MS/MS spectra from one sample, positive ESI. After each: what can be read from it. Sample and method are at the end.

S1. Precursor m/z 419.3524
401.342 999 C27H45O2+ loss of H2O
99.081 405 C6H11O+
81.070 391 C6H9+
127.112 280 C8H15O+
273.221 258
121.101 220 C9H13+
135.117 176 C10H15+
109.101 174 C8H13+
257.227 165
255.212 164
95.086 150 C7H11+
147.117 137 C11H15+
107.086 135 C8H11+
175.148 131 C13H19+
161.133 116 C12H17+
126.022 115
402.345 113
93.070 108 C7H9+
113.096 104
149.133 103 C11H17+
133.101 103 C10H13+
105.070 103 C8H9+
69.070 100 C5H9+
123.117 92 C9H15+
119.086 91 C9H11+
145.101 86 C11H13+
365.323 48 C27H41+ loss of 3 H2O
55.055 46 C4H7+
Assignment: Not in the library, but it fragments like Panaxadiol (CC1(C)CCCC(C)(C2CCC3(C)C2C(O)CC2C4(C)CCC(O)C(C)(C)C4CCC23C)O1) offset by -42.0470 = -C3H6. Likely C27H46O3, observed as [M+H]+. The scaffold is a hypothesis. Retention 5.5 min.

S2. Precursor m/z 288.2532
106.086 999 C4H12NO2+
88.076 824 C4H10NO+
270.242 317 C16H32NO2+ loss of H2O
90.977 200
288.254 131 precursor
70.066 107 C4H8N+
200.144 69
220.935 66
71.086 39 C5H11+
57.034 38
125.097 37
71.050 36
149.096 34
57.070 27 C4H9+
109.102 25 C8H13+
95.086 25 C7H11+
271.248 24
58.066 24
146.097 24
107.086 20
55.055 20
269.266 20
237.910 19
69.070 19
177.122 19
117.069 19
227.201 19 C14H27O2+ loss of C2H7NO
109.936 19
Assignment: C16H33NO3, [M+H]+: Lauryl diethanolamide or an isomer (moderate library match). CCCCCCCCCCCC(=O)N(CCO)CCO Chain, branch and double-bond positions are not determined. (Lipids and lipid-like molecules > Fatty Acyls). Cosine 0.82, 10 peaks. Retention 5.5 min.

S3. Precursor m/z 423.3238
405.312 999 C24H41N2O3+ loss of H2O
149.096 908 C10H13O+
189.128 372 C13H17O+
114.091 336 C6H12NO+
151.075 258 C9H11O2+
163.075 186 C10H11O2+
69.070 173 C5H9+
131.118 152 C6H15N2O+
406.316 147
95.086 137 C7H11+
275.200 133 C18H27O2+
109.101 124 C8H13+
81.070 120 C6H9+
133.101 119 C10H13+
346.275 111 C22H36NO2+ loss of C2H7NO2
159.117 72 C12H15+
93.070 71 C7H9+
175.112 70 C12H15O+
119.086 69 C9H11+
157.101 69 C12H13+
135.081 62 C9H11O+
67.055 60 C5H7+
121.101 59 C9H13+
147.081 57 C10H11O+
83.086 56 C6H11+
123.117 54 C9H15+
131.086 52 C10H11+
145.101 49 C11H13+
Assignment: Ion formula C24H43N2O4+; adduct and structure open. Retention 5.6 min.

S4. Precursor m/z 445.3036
445.304 999 precursor
119.086 269 C9H11+
135.080 126 C9H11O+
149.096 92 C10H13O+
81.070 21 C6H9+
109.101 21 C8H13+
107.085 21 C8H11+
180.102 19 C10H14NO2+
151.075 16 C9H11O2+
95.086 16 C7H11+
121.101 15 C9H13+
123.117 15 C9H15+
149.133 13 C11H17+
162.113 13 C7H16NO3+
153.100 11 C6H14N2NaO+
93.070 11 C7H9+
84.081 10
135.117 10
299.074 9
105.070 9
136.124 9
69.070 9
97.065 8
56.962 8
67.055 8
Assignment: Ion formula C24H42N2NaO4+; adduct and structure open. This ion alone may not settle the call. Retention 5.6 min.

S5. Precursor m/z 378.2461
93.070 999 C7H9+
91.054 844 C7H7+
119.086 839 C9H11+
105.070 819 C8H9+
81.070 816 C6H9+
79.055 752 C6H7+
67.055 680 C5H7+
107.086 679 C8H11+
131.085 642 C10H11+
115.058 630 C6H11S+
117.070 606 C9H9+
95.086 555 C7H11+
133.101 498 C10H13+
121.101 472 C9H13+
145.101 371 C11H13+
109.101 343 C8H13+
99.026 322 C5H7S+
147.117 319 C11H15+
135.117 306 C10H15+
143.086 296 C11H11+
157.101 295 C12H13+
361.220 286 C22H33O2S+ loss of NH3
69.070 270 C5H9+
171.117 261 C13H15+
129.071 239 C10H9+
161.133 238 C12H17+
85.011 236 C4H5S+
87.026 226 C4H7S+
Assignment: Best ion formula, uncertain: C22H36NO2S+. Retention 5.6 min.

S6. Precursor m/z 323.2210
123.044 999 C7H7O2+
305.211 552 C19H29O3+ loss of H2O
95.086 106 C7H11+
81.070 43 C6H9+
277.217 36
137.060 36
121.101 30
163.076 28
93.070 28
67.055 27
323.221 27 precursor
149.060 23
287.201 22
139.043 21
57.070 21
289.138 21
177.194 20
69.070 19
109.101 18
71.061 15
64.037 14
Assignment: Likely formula C19H30O4 ([M+H]+, ion C19H31O4+). Retention 5.7 min.
Candidates for C19H30O4 [M+H]+, with the chance of each: O=C(O)CCCCCCCCCCCCc1cc(O)cc(O)c1 (in silico), p=17%; other, p=83%

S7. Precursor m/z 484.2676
299.258 999 C18H35O3+
88.039 471 C3H6NO2+
155.011 255 C3H8O5P+
106.050 239 C3H8NO3+
162.113 206 C7H16NO3+
437.266 165
379.225 152 C18H36O6P+
95.086 129 C7H11+
81.070 117 C6H9+
438.266 112
57.071 95 C4H9+
98.984 95 H4O4P+
300.262 85
312.254 80 C18H34NO3+
97.101 77 C7H13+
109.101 77 C8H13+
71.086 76 C5H11+
173.021 70 C3H10O6P+
60.045 69 C2H6NO+
69.070 69 C5H9+
67.055 67 C5H7+
123.117 66 C9H15+
83.086 36
123.055 33
111.117 27
126.022 26
125.133 23
121.102 23
Assignment: Lipid LPS 15:0 (C21H42NO9P, [M+H]+); chains and positions are not fixed. Retention 5.8 min.

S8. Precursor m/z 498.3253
126.022 999 C2H8NO3S+
337.252 179 C24H33O+
462.266 171
95.086 162 C7H11+
81.070 146 C6H9+
109.101 130 C8H13+
107.086 124 C8H11+
149.133 112 C11H17+
319.242 97 C24H31+
208.064 82 C7H14NO4S+
121.102 81 C9H13+
123.117 78 C9H15+
209.133 78 C16H17+
135.116 77 C10H15+
147.117 70 C11H15+
93.070 66 C7H9+
108.012 60 C2H6NO2S+
227.144 57 C16H19O+
199.148 57 C15H19+
145.101 57 C11H13+
161.133 54 C12H17+
119.086 51 C9H11+
213.164 48 C16H21+
133.101 47 C10H13+
105.070 43 C8H9+
175.148 42 C13H19+
173.133 41 C13H17+
163.149 40
Assignment: Likely formula C27H47NO5S ([M+H]+, ion C27H48NO5S+). Likely class: Steroids and steroid derivatives. Retention 5.9 min.

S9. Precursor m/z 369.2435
369.243 999 precursor
95.086 207 C7H11+
81.070 178 C6H9+
109.101 156 C8H13+
121.101 151 C9H13+
149.132 142 C11H17+
107.086 124 C8H11+
93.070 101 C7H9+
105.070 99 C8H9+
123.117 84 C9H15+
135.117 80 C10H15+
163.148 76 C12H19+
147.116 66 C11H15+
161.132 62 C12H17+
83.049 39 C5H7O+
67.055 36 C5H7+
195.116 35 C15H15+
157.101 35 C12H13+
83.086 34 C6H11+
175.148 33 C13H19+
183.117 31 C14H15+
268.181 30
133.101 28 C10H13+
97.101 28 C7H13+
171.116 28
145.101 27 C11H13+
69.070 26 C5H9+
97.065 25 C6H9O+
Assignment: Formula only (level 4): ion C24H33O3+; adduct uncertain. Retention 6.0 min.

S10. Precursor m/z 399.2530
151.075 999 C9H11O2+
191.107 396 C12H15O2+
81.070 388 C6H9+
135.117 352 C10H15+
107.085 259 C8H11+
95.086 227 C7H11+
109.101 172 C8H13+
100.076 165
133.101 164 C10H13+
121.101 161 C9H13+
93.070 157 C7H9+
189.091 153 C12H13O2+
147.117 149 C11H15+
119.086 130 C9H11+
161.133 128 C12H17+
105.070 127 C8H9+
177.091 125 C11H13O2+
399.253 114 precursor
217.122 104 C14H17O2+
175.075 98 C11H11O2+
149.133 95 C11H17+
381.348 94
163.076 82 C10H11O2+
203.107 80 C13H15O2+
127.075 80 C7H11O2+
101.060 79 C5H9O2+
257.226 76 C19H29+
159.117 74 C12H15+
Assignment: Ion formula C25H35O4+; adduct and structure open. Likely class: Prenol lipids. Retention 6.1 min.

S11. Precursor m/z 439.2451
439.245 999 precursor
95.085 180 C7H11+
109.101 158 C8H13+
81.070 140 C6H9+
107.086 121 C8H11+
161.132 106 C12H17+
159.117 94 C12H15+
201.164 94 C15H21+
189.164 93 C14H21+
121.101 92 C9H13+
133.101 90 C10H13+
147.116 83 C11H15+
149.096 78 C10H13O+
149.133 78 C11H17+
119.085 73 C9H11+
135.117 72 C10H15+
187.148 68 C14H19+
93.070 67 C7H9+
105.070 61 C8H9+
421.346 60
299.257 58
175.148 58 C13H19+
173.133 56 C13H17+
177.163 34 C13H21+
421.233 31 C25H34NaO4+ loss of H2O
69.070 30 C5H9+
123.117 28 C9H15+
163.148 25 C12H19+
Assignment: Ion formula C25H36NaO5+; adduct and structure open. This ion alone may not settle the call. Retention 6.1 min.

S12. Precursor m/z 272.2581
90.091 999 C4H12NO+
72.081 256 C4H10N+
272.258 114 precursor
95.085 53 C7H11+
57.070 46 C4H9+
55.055 42
71.086 29 C5H11+
85.101 27 C6H13+
255.232 25 C16H31O2+ loss of NH3
201.185 21
90.055 19
254.247 19 C16H32NO+ loss of H2O
81.070 12 C6H9+
192.910 11
109.101 11 C8H13+
91.095 11
Assignment: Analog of Lauric isopropanolamide (CCCCCCCCCCCC(=O)NCC(C)O); mass difference +14.0157, +CH2. Formula C16H33NO2, [M+H]+. Reads as one more CH2 (methylated form or homolog). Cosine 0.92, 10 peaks. Retention 6.1 min.

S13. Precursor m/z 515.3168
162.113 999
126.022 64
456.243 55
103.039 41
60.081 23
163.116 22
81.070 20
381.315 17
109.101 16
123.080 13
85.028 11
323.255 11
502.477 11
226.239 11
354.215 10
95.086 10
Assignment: Unassigned. Retention 6.1 min.

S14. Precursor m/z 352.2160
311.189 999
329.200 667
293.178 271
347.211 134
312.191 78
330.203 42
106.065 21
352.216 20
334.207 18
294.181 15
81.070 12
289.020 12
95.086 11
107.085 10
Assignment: Not annotated. Retention 6.2 min.

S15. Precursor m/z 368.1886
309.150 999 C17H25O3S+ loss of C2H5NO
327.162 749 C17H27O4S+ loss of C2H3N
307.135 280 C17H23O3S+ loss of C2H7NO
93.070 118 C7H9+
310.155 112
81.070 102 C6H9+
121.101 85 C9H13+
95.086 82 C7H11+
328.165 77
67.055 48 C5H7+
133.102 46 C10H13+
350.179 43 C19H28NO3S+ loss of H2O
119.085 40 C9H11+
135.117 39
147.118 38
105.070 38
159.117 35
109.102 34
254.200 32
161.134 30
90.948 29
107.086 27
239.181 25
255.209 24
120.041 23
145.101 23
110.105 21
69.070 20
Assignment: Formula only (level 4): ion C19H30NO4S+; adduct uncertain. Retention 6.2 min.

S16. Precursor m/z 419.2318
401.223 999 C26H29N2O2+ loss of H2O
419.234 673 precursor
386.198 494 C25H26N2O2+•
379.178 150
264.268 80
373.228 73 C25H29N2O+ loss of CH2O2
402.226 61
371.175 61 C24H23N2O2+ loss of C2H8O
60.045 60 C2H6NO+
401.304 54
95.086 54 C7H11+
90.976 46
282.277 44
109.101 43 C8H13+
400.303 40
93.070 38
358.204 37
69.070 37
346.947 36
210.888 36
188.108 36
123.116 35
248.047 35
100.039 33
81.070 33
92.091 28
Assignment: Ion formula C26H31N2O3+; adduct and structure open. Retention 6.2 min.

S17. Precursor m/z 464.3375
182.081 999 C9H12NO3+
136.076 891 C8H10NO+
165.055 531 C9H9O3+
149.097 284 C10H13O+
126.022 158
446.328 69 C27H44NO4+ loss of H2O
95.085 55 C7H11+
123.044 52 C7H7O2+
121.101 52 C9H13+
81.070 51 C6H9+
123.117 46 C9H15+
201.164 44 C15H21+
93.070 43 C7H9+
69.070 42 C5H9+
83.086 38
130.050 35
400.321 35
243.177 33
383.665 33
147.044 32
105.070 32
67.055 32
107.086 31
369.993 31
131.844 30
109.102 29
151.974 28
237.789 27
Assignment: Likely formula C27H45NO5 ([M+H]+, ion C27H46NO5+). Likely class: Carboxylic acids and derivatives. Retention 6.4 min.

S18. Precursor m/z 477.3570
165.091 999 C10H13O2+
149.096 180 C10H13O+
81.070 162 C6H9+
75.027 160
107.085 96 C8H11+
95.086 95 C7H11+
119.085 70 C9H11+
166.095 68
205.123 63 C13H17O2+
459.347 59 C29H47O4+ loss of H2O
109.101 57 C8H13+
123.117 56 C9H15+
191.107 54 C12H15O2+
105.070 53 C8H9+
69.070 51 C5H9+
147.117 48 C11H15+
176.992 46
93.070 45 C7H9+
135.117 45 C10H15+
97.102 45 C7H13+
126.101 44
161.097 40 C11H13O+
75.902 35
Assignment: Ion formula C29H49O5+; adduct and structure open. Likely class: Prenol lipids. Retention 6.4 min.

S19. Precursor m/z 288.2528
271.226 999 C16H31O3+ loss of NH3
113.096 706 C7H13O+
85.101 452 C6H13+
90.977 370
97.101 267 C7H13+
217.196 263 C16H25+ loss of H9NO3
95.086 258 C7H11+
83.086 231 C6H11+
69.070 175 C5H9+
81.070 173 C6H9+
235.206 172 C16H27O+ loss of 2 H2O + NH3
111.117 165 C8H15+
109.101 155 C8H13+
123.117 148 C9H15+
133.101 141 C10H13+
225.221 129 C15H29O+ loss of CH5NO2
57.070 125 C4H9+
161.133 114
253.216 96 C16H29O2+ loss of H2O + NH3
107.086 92 C8H11+
147.117 91 C11H15+
272.230 89
119.086 84 C9H11+
220.935 82
121.101 82 C9H13+
137.133 81 C10H17+
135.117 79 C10H15+
207.211 67 C15H27+ loss of CH7NO3
Assignment: Ion formula C16H34NO3+; adduct and structure open. Likely class: Fatty Acyls. Retention 6.4 min.

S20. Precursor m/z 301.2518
283.242 999 C21H31+ loss of H2O
301.251 507 precursor
95.086 247 C7H11+
147.117 228 C11H15+
135.117 226 C10H15+
161.132 221 C12H17+
81.070 187 C6H9+
121.101 184 C9H13+
173.132 165 C13H17+
201.164 158 C15H21+
149.133 155 C11H17+
109.101 140 C8H13+
187.148 140 C14H19+
83.086 139 C6H11+
107.085 139 C8H11+
133.101 121 C10H13+
284.245 114
145.101 107 C11H13+
175.148 105 C13H19+
159.116 102 C12H15+
119.086 95 C9H11+
189.164 89 C14H21+
93.070 84 C7H9+
227.180 82 C17H23+ loss of C4H10O
257.227 82 C19H29+ loss of C2H4O
123.117 68 C9H15+
163.148 67 C12H19+
105.070 66 C8H9+
Assignment: Ion formula C21H33O+; adduct and structure open. Retention 6.4 min.
Candidates, with the chance of each: 3alpha-hydroxy-5alpha-pregnan-20-one, CC(=O)C1CCC2C3CCC4CC(O)CCC4(C)C3CCC12C as [M+H-H2O]+, p=16%; 5alpha-Pregn-2-en-20-one, CC(=O)C1CCC2C3CCC4CC=CCC4(C)C3CCC12C as [M+H]+, p=4%; other, p=80%

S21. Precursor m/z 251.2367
251.237 999 precursor
95.086 738 C7H11+
81.070 733 C6H9+
233.226 621 C17H29+ loss of H2O
69.070 608 C5H9+
83.086 601 C6H11+
135.117 580 C10H15+
97.101 514 C7H13+
121.101 493 C9H13+
109.101 449 C8H13+
149.133 323 C11H17+
67.055 312 C5H7+
107.085 311 C8H11+
93.070 275 C7H9+
57.070 274 C4H9+
163.148 222 C12H19+ loss of C5H12O
55.055 211 C4H7+
187.117 206
111.117 187 C8H15+
123.117 181 C9H15+
97.065 106 C6H9O+
151.149 99 C11H19+
71.086 98 C5H11+
85.101 97 C6H13+
177.164 97 C13H21+ loss of C4H10O
111.081 75 C7H11O+
99.080 75 C6H11O+
137.132 71 C10H17+
Assignment: Ion formula C17H31O+; adduct and structure open. Retention 6.6 min.

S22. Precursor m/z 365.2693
123.044 999 C7H7O2+
347.259 380 C22H35O3+ loss of H2O
325.206 298
343.216 207
81.070 144 C6H9+
95.086 77 C7H11+
126.022 73
365.271 57 precursor
107.086 57 C8H11+
307.192 55 C18H27O4+ loss of C4H10
109.102 54 C8H13+
121.101 53 C9H13+
71.086 49 C5H11+
69.070 46 C5H9+
145.101 41 C11H13+
283.243 40
340.730 38
159.117 36
55.055 34
93.070 34
Assignment: Ion formula C22H37O4+; adduct and structure open. Retention 6.6 min.
